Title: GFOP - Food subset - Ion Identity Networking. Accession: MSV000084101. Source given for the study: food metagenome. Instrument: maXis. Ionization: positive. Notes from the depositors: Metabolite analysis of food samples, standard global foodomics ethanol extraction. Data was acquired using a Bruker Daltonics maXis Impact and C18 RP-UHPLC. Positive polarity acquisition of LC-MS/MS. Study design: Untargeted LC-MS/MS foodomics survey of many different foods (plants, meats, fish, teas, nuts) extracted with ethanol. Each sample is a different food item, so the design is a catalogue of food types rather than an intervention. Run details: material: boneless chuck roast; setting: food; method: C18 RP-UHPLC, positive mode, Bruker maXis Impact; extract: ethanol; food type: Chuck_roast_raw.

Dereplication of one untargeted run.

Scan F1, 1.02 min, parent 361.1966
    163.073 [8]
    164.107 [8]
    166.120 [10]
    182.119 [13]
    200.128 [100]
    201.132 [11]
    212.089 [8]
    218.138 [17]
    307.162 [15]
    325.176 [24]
The ion is C16H29N2O7+.
Annotated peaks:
  164.107 C10H14NO+
  200.128 C10H18NO3+
  218.138 C10H20NO4+
  325.176 C16H25N2O5+ (loss of 2 H2O)

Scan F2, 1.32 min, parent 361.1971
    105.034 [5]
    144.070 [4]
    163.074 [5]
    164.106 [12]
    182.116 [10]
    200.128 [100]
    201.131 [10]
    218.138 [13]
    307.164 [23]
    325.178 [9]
The ion is C16H29N2O7+.
Annotated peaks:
  105.034 C7H5O+
  163.074 C10H11O2+
  164.106 C10H14NO+
  182.116 C10H16NO2+
  200.128 C10H18NO3+
  218.138 C10H20NO4+
  307.164 C16H23N2O4+ (loss of 3 H2O)

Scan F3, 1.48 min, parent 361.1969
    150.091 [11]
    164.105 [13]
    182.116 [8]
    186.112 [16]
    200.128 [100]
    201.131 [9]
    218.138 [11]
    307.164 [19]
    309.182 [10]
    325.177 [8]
The ion is C16H29N2O7+.
Annotated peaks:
  150.091 C9H12NO+
  182.116 C10H16NO2+
  186.112 C9H16NO3+
  200.128 C10H18NO3+
  218.138 C10H20NO4+
  307.164 C16H23N2O4+ (loss of 3 H2O)
  325.177 C16H25N2O5+ (loss of 2 H2O)

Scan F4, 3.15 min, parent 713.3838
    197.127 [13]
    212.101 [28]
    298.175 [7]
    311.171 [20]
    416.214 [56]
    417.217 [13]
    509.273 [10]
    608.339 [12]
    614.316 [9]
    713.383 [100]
Likely formula C31H52N8O11 ([M+H]+, ion C31H53N8O11+). Likely class: Peptidomimetics.
Annotated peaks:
  197.127 C10H17N2O2+
  608.339 C28H46N7O8+
  713.383 C31H53N8O11+ precursor
Ranked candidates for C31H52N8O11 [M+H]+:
  CC(C)C(N)C(=O)N1CCCC1C(=O)NC(C(=O)N1CCCC1C(=O)NC(CC(N)=O)C(=O)NC(C(=O)NC(CO)C(=O)O)C(C)C)C(C)O (in silico): 0.15
  other: 0.85

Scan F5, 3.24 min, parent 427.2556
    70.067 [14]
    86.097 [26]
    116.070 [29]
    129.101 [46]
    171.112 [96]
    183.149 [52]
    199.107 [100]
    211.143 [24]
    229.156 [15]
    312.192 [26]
Likely formula C20H34N4O6 ([M+H]+, ion C20H35N4O6+).
Annotated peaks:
  86.097 C5H12N+
  116.070 C5H10NO2+
  129.101 C6H13N2O+
  171.112 C8H15N2O2+
  183.149 C10H19N2O+
  199.107 C9H15N2O3+
  211.143 C11H19N2O2+
  312.192 C15H26N3O4+
Ranked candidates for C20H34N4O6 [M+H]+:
  CCC(C)C(NC(=O)C1CCCN1C(=O)C(N)C(C)O)C(=O)N1CCCC1C(=O)O (in silico): 0.07
  CC(C)CC(NC(=O)C1CCCN1C(=O)C(N)C(C)O)C(=O)N1CCCC1C(=O)O (in silico): 0.06
  other: 0.87

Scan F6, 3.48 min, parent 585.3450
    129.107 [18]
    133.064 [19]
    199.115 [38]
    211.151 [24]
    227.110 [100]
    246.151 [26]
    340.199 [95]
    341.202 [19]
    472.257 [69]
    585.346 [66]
Unassigned.

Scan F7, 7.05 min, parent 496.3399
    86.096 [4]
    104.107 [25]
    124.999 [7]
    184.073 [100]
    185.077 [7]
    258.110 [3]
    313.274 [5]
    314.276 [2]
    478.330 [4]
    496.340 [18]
Level 3: LPC 16:0 | C24H50NO7P | [M+H]+. The spectrum gives chain length, not branching or attachment site.
Annotated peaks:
  86.096 C5H12N+
  104.107 C5H14NO+
  124.999 C2H6O4P+
  184.073 C5H15NO4P+
  313.274 C19H37O3+
  496.340 C24H51NO7P+ precursor

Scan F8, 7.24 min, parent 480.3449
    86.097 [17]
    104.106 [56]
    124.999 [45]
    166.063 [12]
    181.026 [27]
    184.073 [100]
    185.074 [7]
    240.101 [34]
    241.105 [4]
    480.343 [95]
Likely formula C24H50NO6P ([M+H]+, ion C24H51NO6P+).
Annotated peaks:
  86.097 C5H12N+
  104.106 C5H14NO+
  124.999 C2H6O4P+
  166.063 C5H13NO3P+
  181.026 C5H10O5P+
  184.073 C5H15NO4P+
  480.343 C24H51NO6P+ precursor

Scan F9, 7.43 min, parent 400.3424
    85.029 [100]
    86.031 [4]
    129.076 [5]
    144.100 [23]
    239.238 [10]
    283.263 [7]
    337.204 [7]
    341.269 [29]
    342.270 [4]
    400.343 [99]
[M+H]+ of CAR 16:0, C23H45NO4 (rule-based lipid annotation). Branching and the place of the chain on the backbone are not determined.
Annotated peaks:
  85.029 C4H5O2+
  144.100 C7H14NO2+
  283.263 C18H35O2+
  341.269 C20H37O4+ (loss of C3H9N)
  400.343 C23H46NO4+ precursor

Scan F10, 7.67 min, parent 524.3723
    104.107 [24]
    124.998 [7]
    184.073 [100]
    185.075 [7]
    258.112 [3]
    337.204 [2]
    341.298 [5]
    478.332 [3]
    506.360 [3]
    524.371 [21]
Fragments are those of a lysophosphatidylcholine. Mass fits LPC 18:0, C26H54NO7P, as [M+H]+.
Annotated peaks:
  104.107 C5H14NO+
  184.073 C5H15NO4P+
  524.371 C26H55NO7P+ precursor

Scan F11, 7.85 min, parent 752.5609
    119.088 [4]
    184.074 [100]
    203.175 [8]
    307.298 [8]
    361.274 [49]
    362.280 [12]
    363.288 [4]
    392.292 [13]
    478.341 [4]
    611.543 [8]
The ion is C43H79NO7P+.
Annotated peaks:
  184.074 C5H15NO4P+
  307.298 C21H39O+
  361.274 C23H37O3+
  363.288 C23H39O3+
  478.341 C28H49NO3P+

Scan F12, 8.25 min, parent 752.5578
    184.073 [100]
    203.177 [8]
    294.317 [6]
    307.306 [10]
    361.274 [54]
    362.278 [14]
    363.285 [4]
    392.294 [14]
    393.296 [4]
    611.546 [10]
The ion is C43H79NO7P+.
Annotated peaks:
  184.073 C5H15NO4P+
  294.317 C20H40N+
  361.274 C23H37O3+
